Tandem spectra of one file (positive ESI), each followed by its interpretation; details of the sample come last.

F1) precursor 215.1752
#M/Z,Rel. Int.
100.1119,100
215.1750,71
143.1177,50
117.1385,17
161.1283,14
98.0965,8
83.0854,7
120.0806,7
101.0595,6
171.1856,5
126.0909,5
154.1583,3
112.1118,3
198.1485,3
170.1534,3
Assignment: Best ion formula, uncertain: C11H23N2O2+. Elutes at 125 s.
Assigned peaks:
  215.1750 C11H23N2O2+ (precursor)
  171.1856 C10H23N2+
  161.1283 C7H17N2O2+
  143.1177 C7H15N2O+
  126.0909 C7H12NO+
  120.0806 C8H10N+
  117.1385 C6H17N2+
  101.0595 C5H9O2+
  100.1119 C6H14N+
  98.0965 C6H12N+
  83.0854 C6H11+

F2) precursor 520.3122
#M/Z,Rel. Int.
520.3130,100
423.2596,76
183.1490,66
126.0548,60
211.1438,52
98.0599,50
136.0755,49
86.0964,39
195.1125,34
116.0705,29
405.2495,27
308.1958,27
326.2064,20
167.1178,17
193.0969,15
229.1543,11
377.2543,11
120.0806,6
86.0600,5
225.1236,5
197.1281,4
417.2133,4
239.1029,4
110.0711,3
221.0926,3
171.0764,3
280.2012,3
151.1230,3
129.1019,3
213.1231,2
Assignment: Likely formula C26H41N5O6 ([M+H]+, ion C26H42N5O6+). Elutes at 129 s.
Candidates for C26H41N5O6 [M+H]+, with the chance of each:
  CC(C)CC(NC(=O)C1CCCN1C(=O)C1CCCN1C(=O)C1CCCN1)C(=O)N1CCCC1C(=O)O (in silico), p=0.08
  CCC(C)C(NC(=O)C1CCCN1C(=O)C1CCCN1C(=O)C1CCCN1)C(=O)N1CCCC1C(=O)O (in silico), p=0.03
  none of these, p=0.89
Assigned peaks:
  520.3130 C26H42N5O6+ (precursor)
  423.2596 C21H35N4O5+
  417.2133 C21H29N4O5+
  405.2495 C21H33N4O4+
  377.2543 C20H33N4O3+
  326.2064 C16H28N3O4+
  308.1958 C16H26N3O3+
  239.1029 C11H15N2O4+
  229.1543 C11H21N2O3+
  225.1236 C11H17N2O3+
  221.0926 C11H13N2O3+
  211.1438 C11H19N2O2+
  197.1281 C10H17N2O2+
  195.1125 C10H15N2O2+
  193.0969 C10H13N2O2+
  183.1490 C10H19N2O+
  171.0764 C7H11N2O3+
  167.1178 C9H15N2O+
  136.0755 C8H10NO+
  126.0548 C6H8NO2+
  120.0806 C8H10N+
  116.0705 C5H10NO2+
  110.0711 C5H8N3+
  98.0599 C5H8NO+
  86.0964 C5H12N+
  86.0600 C4H8NO+

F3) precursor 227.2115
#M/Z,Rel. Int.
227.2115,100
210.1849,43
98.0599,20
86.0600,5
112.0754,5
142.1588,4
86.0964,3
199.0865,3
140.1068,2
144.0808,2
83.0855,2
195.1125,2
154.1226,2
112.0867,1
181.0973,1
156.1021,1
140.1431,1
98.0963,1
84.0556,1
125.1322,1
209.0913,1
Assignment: Likely formula C13H26N2O ([M+H]+, ion C13H27N2O+). Elutes at 126 s.
Assigned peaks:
  227.2115 C13H27N2O+ (precursor)
  210.1849 C13H24NO+
  142.1588 C9H20N+
  140.1068 C8H14NO+
  112.0754 C6H10NO+
  98.0599 C5H8NO+
  86.0964 C5H12N+
  86.0600 C4H8NO+
  83.0855 C6H11+

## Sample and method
Species: Homo sapiens
Instrument: Q Exactive
Run details: method: C18 reverse phase, ESI positive, Q Exactive; extract: methanol-water (1:1); material: tooth powder; clinical group: no disease reported
Title: phase2 1000 teeth
Accession: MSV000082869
